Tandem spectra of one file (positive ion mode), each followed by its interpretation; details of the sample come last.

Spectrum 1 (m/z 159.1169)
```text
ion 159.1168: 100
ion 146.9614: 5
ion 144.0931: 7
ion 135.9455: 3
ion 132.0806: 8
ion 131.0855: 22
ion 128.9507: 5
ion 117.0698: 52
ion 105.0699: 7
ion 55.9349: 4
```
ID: The ion is C12H15+. Estimated probability 1.00. Retention 150 s.
Peak formulas, by exact mass: 105.0699 = C8H9+ (C4H6 lost); 117.0698 = C9H9+ (C3H6 lost); 131.0855 = C10H11+ (C2H4 lost); 144.0931 = C11H12+•; 159.1168 = C12H15+ (precursor)
Structure candidates for C12H16O [M+H-H2O]+, most likely first: 4,6-dimethyl-1,2,3,4-tetrahydronaphthalen-1-ol, Cc1ccc2c(c1)C(C)CCC2O, p=0.09; 1,6-dimethyl-3,4-dihydro-2H-naphthalen-1-ol, Cc1ccc2c(c1)CCCC2(C)O, p=0.09; 4,5-dimethyl-1,2,3,4-tetrahydronaphthalen-1-ol, Cc1cccc2c1C(C)CCC2O, p=0.05; 2,2,5-trimethyl-1,3-dihydroinden-1-ol, Cc1ccc2c(c1)CC(C)(C)C2O, p=0.03; none of these, p=0.74

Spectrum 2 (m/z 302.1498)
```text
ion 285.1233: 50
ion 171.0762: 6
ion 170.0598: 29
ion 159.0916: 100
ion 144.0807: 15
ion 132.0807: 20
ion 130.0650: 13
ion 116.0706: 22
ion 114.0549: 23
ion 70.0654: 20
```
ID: Tentative: trp-pro (C16H19N3O3, [M+H]+), C(=O)(O)C1CCCN1C(=O)C(N)Cc1c[nH]c2ccccc12, or a close isomer. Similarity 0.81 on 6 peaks. Retention 153 s.
Peak formulas, by exact mass: 132.0807 = C9H10N+; 144.0807 = C10H10N+; 159.0916 = C10H11N2+; 170.0598 = C11H8NO+; 285.1233 = C16H17N2O3+ (NH3 lost)

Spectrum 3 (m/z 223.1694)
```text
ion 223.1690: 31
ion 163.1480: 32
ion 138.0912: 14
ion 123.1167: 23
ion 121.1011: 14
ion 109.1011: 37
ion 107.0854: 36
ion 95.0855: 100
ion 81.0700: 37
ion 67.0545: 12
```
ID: The ion is C14H23O2+. Estimated probability 1.00. Retention 154 s.
Peak formulas, by exact mass: 67.0545 = C5H7+; 81.0700 = C6H9+; 95.0855 = C7H11+; 107.0854 = C8H11+; 109.1011 = C8H13+; 123.1167 = C9H15+; 163.1480 = C12H19+ (C2H4O2 lost); 223.1690 = C14H23O2+ (precursor)

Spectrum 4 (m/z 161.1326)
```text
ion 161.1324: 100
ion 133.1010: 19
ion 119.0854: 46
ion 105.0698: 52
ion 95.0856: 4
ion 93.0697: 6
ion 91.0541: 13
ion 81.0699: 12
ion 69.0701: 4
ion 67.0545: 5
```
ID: The ion is C12H17+. Estimated probability 0.99. Retention 169 s.
Peak formulas, by exact mass: 67.0545 = C5H7+ (C7H10 lost); 69.0701 = C5H9+ (C7H8 lost); 81.0699 = C6H9+ (C6H8 lost); 91.0541 = C7H7+ (C5H10 lost); 93.0697 = C7H9+ (C5H8 lost); 95.0856 = C7H11+ (C5H6 lost); 105.0698 = C8H9+ (C4H8 lost); 119.0854 = C9H11+ (C3H6 lost); 133.1010 = C10H13+ (C2H4 lost); 161.1324 = C12H17+ (precursor)

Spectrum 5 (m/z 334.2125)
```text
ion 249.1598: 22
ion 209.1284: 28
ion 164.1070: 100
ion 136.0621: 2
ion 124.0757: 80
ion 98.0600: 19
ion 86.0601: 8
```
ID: C18H28N3O3+; most likely C18H27N3O3 as [M+H]+. No structure assigned. Estimated probability 0.92. Retention 170 s.
Peak formulas, by exact mass: 86.0601 = C4H8NO+; 98.0600 = C5H8NO+; 124.0757 = C7H10NO+; 164.1070 = C10H14NO+; 209.1284 = C11H17N2O2+; 249.1598 = C14H21N2O2+ (C4H7NO lost)
Structure candidates for C18H27N3O3 [M+H]+, most likely first: O=C1CCCN1C=CCC(CCN1CCCC1=O)N1CCCC1=O (in silico), p=0.07; O=C1CCCN1C1CC(N2CCCC2=O)CC(N2CCCC2=O)C1 (in silico), p=0.03; none of these, p=0.90

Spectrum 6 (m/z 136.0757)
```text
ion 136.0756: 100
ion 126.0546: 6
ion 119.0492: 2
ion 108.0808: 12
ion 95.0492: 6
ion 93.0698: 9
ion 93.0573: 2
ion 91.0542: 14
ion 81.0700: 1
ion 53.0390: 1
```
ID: The ion is C8H10NO+. May be an in-source fragment. Estimated probability 1.00. Retention 170 s.
Peak formulas, by exact mass: 53.0390 = C4H5+ (C4H5NO lost); 81.0700 = C6H9+ (C2HNO lost); 91.0542 = C7H7+ (CH3NO lost); 93.0698 = C7H9+ (HNCO lost); 95.0492 = C6H7O+ (C2H3N lost); 108.0808 = C7H10N+ (CO lost); 119.0492 = C8H7O+ (NH3 lost); 136.0756 = C8H10NO+ (precursor)

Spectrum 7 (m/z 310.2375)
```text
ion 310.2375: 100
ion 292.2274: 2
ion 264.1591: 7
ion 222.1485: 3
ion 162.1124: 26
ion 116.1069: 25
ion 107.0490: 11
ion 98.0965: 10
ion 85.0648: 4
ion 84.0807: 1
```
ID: The ion is C18H32NO3+. Estimated probability 0.95. Retention 176 s.
Peak formulas, by exact mass: 84.0807 = C5H10N+; 85.0648 = C5H9O+; 98.0965 = C6H12N+; 107.0490 = C7H7O+; 116.1069 = C6H14NO+; 162.1124 = C7H16NO3+; 222.1485 = C13H20NO2+ (C5H12O lost); 292.2274 = C18H30NO2+ (H2O lost); 310.2375 = C18H32NO3+ (precursor)

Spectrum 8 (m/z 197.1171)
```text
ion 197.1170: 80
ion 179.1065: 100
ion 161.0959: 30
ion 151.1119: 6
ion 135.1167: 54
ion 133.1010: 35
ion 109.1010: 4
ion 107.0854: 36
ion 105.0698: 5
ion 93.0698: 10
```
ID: C11H16O3, seen as [M+H]+. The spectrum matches Loliolide, CC1(C)CC(O)CC2(C)OC(=O)C=C12 (MSI level 2). Retention 177 s.
Peak formulas, by exact mass: 93.0698 = C7H9+; 105.0698 = C8H9+ (C3H8O3 lost); 107.0854 = C8H11+ (C3H6O3 lost); 109.1010 = C8H13+ (C3H4O3 lost); 133.1010 = C10H13+ (CH2O2 + H2O lost); 135.1167 = C10H15+ (CH2O3 lost); 151.1119 = C10H15O+ (CH2O2 lost); 161.0959 = C11H13O+ (2 H2O lost); 179.1065 = C11H15O2+ (H2O lost); 197.1170 = C11H17O3+ (precursor)

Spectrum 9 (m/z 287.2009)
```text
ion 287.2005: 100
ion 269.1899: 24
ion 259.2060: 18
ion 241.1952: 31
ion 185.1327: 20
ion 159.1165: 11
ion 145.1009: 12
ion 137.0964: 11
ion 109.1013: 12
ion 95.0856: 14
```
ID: The ion is C19H27O2+. Estimated probability 0.99. Retention 183 s.
Peak formulas, by exact mass: 95.0856 = C7H11+; 109.1013 = C8H13+; 137.0964 = C9H13O+; 145.1009 = C11H13+; 159.1165 = C12H15+; 185.1327 = C14H17+; 241.1952 = C18H25+ (CH2O2 lost); 259.2060 = C18H27O+ (CO lost); 269.1899 = C19H25O+ (H2O lost); 287.2005 = C19H27O2+ (precursor)

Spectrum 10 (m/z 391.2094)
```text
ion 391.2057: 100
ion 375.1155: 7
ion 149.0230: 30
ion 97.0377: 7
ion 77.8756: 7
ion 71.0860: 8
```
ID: Unknown. Retention 185 s.

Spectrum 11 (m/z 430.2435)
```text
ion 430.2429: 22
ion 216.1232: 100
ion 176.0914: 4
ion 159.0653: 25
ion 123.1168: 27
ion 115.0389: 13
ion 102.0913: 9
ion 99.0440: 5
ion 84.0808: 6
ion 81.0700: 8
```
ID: The ion is C21H36NO8+. Likely class: Carboxylic acids and derivatives. Estimated probability 0.99. Retention 188 s.
Peak formulas, by exact mass: 81.0700 = C6H9+; 84.0808 = C5H10N+; 99.0440 = C5H7O2+; 102.0913 = C5H12NO+; 115.0389 = C5H7O3+; 123.1168 = C9H15+; 159.0653 = C7H11O4+; 176.0914 = C7H14NO4+; 216.1232 = C10H18NO4+; 430.2429 = C21H36NO8+ (precursor)

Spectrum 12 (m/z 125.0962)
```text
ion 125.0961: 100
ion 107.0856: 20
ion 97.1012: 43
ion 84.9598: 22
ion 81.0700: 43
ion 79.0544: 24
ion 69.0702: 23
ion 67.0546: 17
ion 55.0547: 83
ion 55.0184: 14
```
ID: The ion is C8H13O+. Estimated probability 1.00. Retention 195 s.
Peak formulas, by exact mass: 55.0184 = C3H3O+ (C5H10 lost); 55.0547 = C4H7+ (C4H6O lost); 67.0546 = C5H7+ (C3H6O lost); 69.0702 = C5H9+ (C3H4O lost); 79.0544 = C6H7+ (C2H6O lost); 81.0700 = C6H9+ (C2H4O lost); 97.1012 = C7H13+ (CO lost); 107.0856 = C8H11+ (H2O lost); 125.0961 = C8H13O+ (precursor)

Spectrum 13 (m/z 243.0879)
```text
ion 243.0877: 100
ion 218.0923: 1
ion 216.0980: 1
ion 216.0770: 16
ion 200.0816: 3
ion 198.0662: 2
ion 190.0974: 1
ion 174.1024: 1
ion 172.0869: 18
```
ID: [M+H]+ of lumichrome (C12H10N4O2); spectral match. Cc1cc2nc3[nH]c(=O)[nH]c(=O)c3nc2cc1C. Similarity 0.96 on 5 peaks. Retention 196 s.
Peak formulas, by exact mass: 172.0869 = C10H10N3+ (C2HNO2 lost); 198.0662 = C11H8N3O+ (CH3NO lost); 200.0816 = C11H10N3O+ (HNCO lost); 216.0770 = C11H10N3O2+ (HCN lost); 243.0877 = C12H11N4O2+ (precursor)

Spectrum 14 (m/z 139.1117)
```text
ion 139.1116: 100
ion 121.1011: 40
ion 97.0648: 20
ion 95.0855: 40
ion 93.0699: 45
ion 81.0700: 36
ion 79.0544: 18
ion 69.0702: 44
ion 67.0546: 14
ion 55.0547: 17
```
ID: The ion is C9H15O+. Estimated probability 1.00. Retention 199 s.
Peak formulas, by exact mass: 55.0547 = C4H7+ (C5H8O lost); 67.0546 = C5H7+ (C4H8O lost); 69.0702 = C5H9+ (C4H6O lost); 79.0544 = C6H7+ (C3H8O lost); 81.0700 = C6H9+ (C3H6O lost); 93.0699 = C7H9+ (C2H6O lost); 95.0855 = C7H11+ (C2H4O lost); 97.0648 = C6H9O+ (C3H6 lost); 139.1116 = C9H15O+ (precursor)

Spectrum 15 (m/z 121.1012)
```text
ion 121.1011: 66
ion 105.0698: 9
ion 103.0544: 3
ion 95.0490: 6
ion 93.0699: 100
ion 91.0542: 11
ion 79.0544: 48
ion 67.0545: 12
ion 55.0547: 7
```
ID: The ion is C9H13+. Estimated probability 1.00. Retention 201 s.
Peak formulas, by exact mass: 55.0547 = C4H7+ (C5H6 lost); 67.0545 = C5H7+ (C4H6 lost); 79.0544 = C6H7+ (C3H6 lost); 91.0542 = C7H7+ (C2H6 lost); 93.0699 = C7H9+ (C2H4 lost); 105.0698 = C8H9+ (CH4 lost)

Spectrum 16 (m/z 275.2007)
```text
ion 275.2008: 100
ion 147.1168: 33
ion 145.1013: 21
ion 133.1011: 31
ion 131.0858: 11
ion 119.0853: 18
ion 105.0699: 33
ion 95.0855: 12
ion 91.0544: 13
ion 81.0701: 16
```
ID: The ion is C18H27O2+. Estimated probability 1.00. Retention 204 s.
Peak formulas, by exact mass: 81.0701 = C6H9+; 91.0544 = C7H7+; 95.0855 = C7H11+; 105.0699 = C8H9+; 119.0853 = C9H11+; 131.0858 = C10H11+; 133.1011 = C10H13+; 145.1013 = C11H13+; 147.1168 = C11H15+; 275.2008 = C18H27O2+ (precursor)

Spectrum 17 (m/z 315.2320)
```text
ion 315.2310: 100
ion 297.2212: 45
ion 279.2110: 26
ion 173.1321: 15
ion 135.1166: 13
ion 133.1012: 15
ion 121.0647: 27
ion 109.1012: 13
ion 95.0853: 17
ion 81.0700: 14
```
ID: The ion is C21H31O2+. Estimated probability 1.00. Retention 205 s.
Peak formulas, by exact mass: 81.0700 = C6H9+; 95.0853 = C7H11+; 109.1012 = C8H13+; 121.0647 = C8H9O+; 133.1012 = C10H13+; 135.1166 = C10H15+; 173.1321 = C13H17+; 279.2110 = C21H27+ (2 H2O lost); 297.2212 = C21H29O+ (H2O lost); 315.2310 = C21H31O2+ (precursor)

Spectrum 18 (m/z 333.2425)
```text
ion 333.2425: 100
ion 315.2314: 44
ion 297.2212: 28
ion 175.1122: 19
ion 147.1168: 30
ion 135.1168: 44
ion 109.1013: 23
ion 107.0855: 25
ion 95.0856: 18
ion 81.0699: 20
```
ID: C21H33O3+; most likely C21H32O3 as [M+H]+. No structure assigned. Estimated probability 0.85. Retention 207 s.
Peak formulas, by exact mass: 81.0699 = C6H9+; 95.0856 = C7H11+; 107.0855 = C8H11+; 109.1013 = C8H13+; 135.1168 = C10H15+; 147.1168 = C11H15+; 175.1122 = C12H15O+; 297.2212 = C21H29O+ (2 H2O lost); 315.2314 = C21H31O2+ (H2O lost); 333.2425 = C21H33O3+ (precursor)
Structure candidates for C21H32O3 [M+H]+, most likely first: Alfaxalone, CC(=O)C1CCC2C3CCC4CC(O)CCC4(C)C3C(=O)CC12C, p=0.30; CC(=O)C1=CCC2C3CCC4CC(O)C(O)CC4(C)C3CCC12C, p=0.13; 21-Hydroxypregnenolone, CC12CCC(O)CC1=CCC1C2CCC2(C)C(C(=O)CO)CCC12, p=0.12; CC(=O)C1CCC2C3CC(O)=C4CC(O)CCC4(C)C3CCC12C, p=0.08; none of these, p=0.37

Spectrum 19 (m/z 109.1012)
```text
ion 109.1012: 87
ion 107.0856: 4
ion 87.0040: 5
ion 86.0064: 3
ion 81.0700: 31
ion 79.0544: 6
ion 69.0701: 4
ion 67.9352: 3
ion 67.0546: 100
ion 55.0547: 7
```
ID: The ion is C8H13+. May be an in-source fragment. Estimated probability 1.00. Retention 209 s.
Peak formulas, by exact mass: 55.0547 = C4H7+ (C4H6 lost); 67.0546 = C5H7+ (C3H6 lost); 79.0544 = C6H7+ (C2H6 lost); 81.0700 = C6H9+ (C2H4 lost); 109.1012 = C8H13+ (precursor)

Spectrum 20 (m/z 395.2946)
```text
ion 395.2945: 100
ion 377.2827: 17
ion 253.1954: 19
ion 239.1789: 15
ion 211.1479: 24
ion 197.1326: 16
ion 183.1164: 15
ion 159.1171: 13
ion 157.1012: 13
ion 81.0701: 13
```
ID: C27H39O2+; most likely C27H42O4 as [M+H-2H2O]+. No structure assigned. Estimated probability 0.84. Retention 240 s.
Peak formulas, by exact mass: 81.0701 = C6H9+; 157.1012 = C12H13+; 159.1171 = C12H15+; 183.1164 = C14H15+; 197.1326 = C15H17+; 211.1479 = C16H19+; 239.1789 = C18H23+; 253.1954 = C19H25+; 377.2827 = C27H37O+ (H2O lost); 395.2945 = C27H39O2+ (precursor)

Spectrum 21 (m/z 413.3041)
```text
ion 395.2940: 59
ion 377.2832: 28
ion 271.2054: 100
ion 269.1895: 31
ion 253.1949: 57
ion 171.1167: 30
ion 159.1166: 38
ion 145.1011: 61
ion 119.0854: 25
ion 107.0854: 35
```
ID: The ion is C27H41O3+. Estimated probability 0.99. Retention 246 s.
Peak formulas, by exact mass: 107.0854 = C8H11+; 119.0854 = C9H11+; 145.1011 = C11H13+; 159.1166 = C12H15+; 171.1167 = C13H15+; 253.1949 = C19H25+; 269.1895 = C19H25O+; 271.2054 = C19H27O+; 377.2832 = C27H37O+ (2 H2O lost); 395.2940 = C27H39O2+ (H2O lost)

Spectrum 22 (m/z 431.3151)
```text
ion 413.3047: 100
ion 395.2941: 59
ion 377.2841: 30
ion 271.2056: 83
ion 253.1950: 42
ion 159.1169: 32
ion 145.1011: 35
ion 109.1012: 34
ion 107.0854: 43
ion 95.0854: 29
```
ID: Not annotated. Retention 246 s.

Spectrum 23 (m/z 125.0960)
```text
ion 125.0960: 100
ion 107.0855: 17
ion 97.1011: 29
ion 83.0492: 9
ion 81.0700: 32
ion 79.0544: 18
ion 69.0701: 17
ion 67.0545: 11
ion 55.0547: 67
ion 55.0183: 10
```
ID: The ion is C8H13O+. Estimated probability 1.00. Retention 248 s.
Peak formulas, by exact mass: 55.0183 = C3H3O+ (C5H10 lost); 55.0547 = C4H7+ (C4H6O lost); 67.0545 = C5H7+ (C3H6O lost); 69.0701 = C5H9+ (C3H4O lost); 79.0544 = C6H7+ (C2H6O lost); 81.0700 = C6H9+ (C2H4O lost); 83.0492 = C5H7O+ (C3H6 lost); 97.1011 = C7H13+ (CO lost); 107.0855 = C8H11+ (H2O lost); 125.0960 = C8H13O+ (precursor)

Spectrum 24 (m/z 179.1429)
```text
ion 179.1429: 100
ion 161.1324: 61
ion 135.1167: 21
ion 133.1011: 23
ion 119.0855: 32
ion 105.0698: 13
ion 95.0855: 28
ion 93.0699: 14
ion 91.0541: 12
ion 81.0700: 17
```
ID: The ion is C12H19O+. Estimated probability 1.00. Retention 249 s.
Peak formulas, by exact mass: 81.0700 = C6H9+ (C6H10O lost); 91.0541 = C7H7+ (C5H12O lost); 93.0699 = C7H9+ (C5H10O lost); 95.0855 = C7H11+ (C5H8O lost); 105.0698 = C8H9+ (C4H10O lost); 119.0855 = C9H11+ (C3H8O lost); 133.1011 = C10H13+ (C2H6O lost); 135.1167 = C10H15+ (C2H4O lost); 161.1324 = C12H17+ (H2O lost); 179.1429 = C12H19O+ (precursor)
Structure candidates for C12H18O [M+H]+, most likely first: 2-(cyclohexen-1-yl)cyclohexan-1-one, O=C1CCCCC1C1=CCCCC1, p=0.11; none of these, p=0.89

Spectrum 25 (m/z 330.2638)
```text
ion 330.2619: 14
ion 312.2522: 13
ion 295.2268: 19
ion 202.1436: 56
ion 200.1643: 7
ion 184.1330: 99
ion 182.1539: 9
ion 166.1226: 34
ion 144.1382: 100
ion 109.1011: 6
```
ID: The ion is C18H36NO4+. Estimated probability 0.98. Retention 251 s.
Peak formulas, by exact mass: 109.1011 = C8H13+; 144.1382 = C8H18NO+; 166.1226 = C10H16NO+; 182.1539 = C11H20NO+; 184.1330 = C10H18NO2+; 200.1643 = C11H22NO2+; 202.1436 = C10H20NO3+; 295.2268 = C18H31O3+ (H2O + NH3 lost); 312.2522 = C18H34NO3+ (H2O lost); 330.2619 = C18H36NO4+ (precursor)

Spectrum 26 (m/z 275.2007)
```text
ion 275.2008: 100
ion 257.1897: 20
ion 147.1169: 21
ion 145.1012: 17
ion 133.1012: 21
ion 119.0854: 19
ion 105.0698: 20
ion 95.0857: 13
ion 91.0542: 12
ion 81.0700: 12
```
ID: The ion is C18H27O2+. Estimated probability 1.00. Retention 251 s.
Peak formulas, by exact mass: 81.0700 = C6H9+; 91.0542 = C7H7+; 95.0857 = C7H11+; 105.0698 = C8H9+; 119.0854 = C9H11+; 133.1012 = C10H13+; 145.1012 = C11H13+; 147.1169 = C11H15+; 257.1897 = C18H25O+ (H2O lost); 275.2008 = C18H27O2+ (precursor)

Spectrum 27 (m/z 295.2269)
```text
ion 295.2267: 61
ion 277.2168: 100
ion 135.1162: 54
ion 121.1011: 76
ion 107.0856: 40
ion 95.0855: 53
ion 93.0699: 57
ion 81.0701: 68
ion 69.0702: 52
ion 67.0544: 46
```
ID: The ion is C18H31O3+. Estimated probability 1.00. Retention 251 s.
Peak formulas, by exact mass: 67.0544 = C5H7+; 69.0702 = C5H9+; 81.0701 = C6H9+; 93.0699 = C7H9+; 95.0855 = C7H11+; 107.0856 = C8H11+; 135.1162 = C10H15+; 277.2168 = C18H29O2+ (H2O lost); 295.2267 = C18H31O3+ (precursor)

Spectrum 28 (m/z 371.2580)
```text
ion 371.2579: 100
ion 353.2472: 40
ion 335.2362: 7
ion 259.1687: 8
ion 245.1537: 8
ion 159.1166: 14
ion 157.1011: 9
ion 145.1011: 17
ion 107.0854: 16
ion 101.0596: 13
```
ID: The ion is C24H35O3+. Likely class: Steroids and steroid derivatives. Estimated probability 1.00. Retention 254 s.
Peak formulas, by exact mass: 101.0596 = C5H9O2+; 107.0854 = C8H11+; 145.1011 = C11H13+; 157.1011 = C12H13+; 159.1166 = C12H15+; 245.1537 = C16H21O2+; 259.1687 = C17H23O2+; 335.2362 = C24H31O+ (2 H2O lost); 353.2472 = C24H33O2+ (H2O lost); 371.2579 = C24H35O3+ (precursor)

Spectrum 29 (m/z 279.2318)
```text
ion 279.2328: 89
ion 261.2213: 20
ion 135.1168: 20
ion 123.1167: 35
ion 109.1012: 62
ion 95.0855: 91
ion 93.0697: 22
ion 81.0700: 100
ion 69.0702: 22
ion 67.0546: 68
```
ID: The ion is C18H31O2+. Likely class: Fatty Acyls. Estimated probability 1.00. Retention 256 s.
Peak formulas, by exact mass: 67.0546 = C5H7+; 69.0702 = C5H9+; 81.0700 = C6H9+; 93.0697 = C7H9+; 95.0855 = C7H11+; 109.1012 = C8H13+; 123.1167 = C9H15+; 135.1168 = C10H15+; 261.2213 = C18H29O+ (H2O lost); 279.2328 = C18H31O2+ (precursor)

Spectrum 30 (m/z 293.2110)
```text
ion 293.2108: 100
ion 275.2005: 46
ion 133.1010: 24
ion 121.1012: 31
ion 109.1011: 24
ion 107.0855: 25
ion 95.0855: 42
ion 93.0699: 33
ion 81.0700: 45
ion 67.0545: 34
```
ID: The ion is C18H29O3+. Estimated probability 1.00. Retention 257 s.
Peak formulas, by exact mass: 67.0545 = C5H7+; 81.0700 = C6H9+; 93.0699 = C7H9+; 95.0855 = C7H11+; 107.0855 = C8H11+; 109.1011 = C8H13+; 133.1010 = C10H13+; 275.2005 = C18H27O2+ (H2O lost); 293.2108 = C18H29O3+ (precursor)

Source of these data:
Source given for the study: environmental samples
Acquired on: Q Exactive
Method: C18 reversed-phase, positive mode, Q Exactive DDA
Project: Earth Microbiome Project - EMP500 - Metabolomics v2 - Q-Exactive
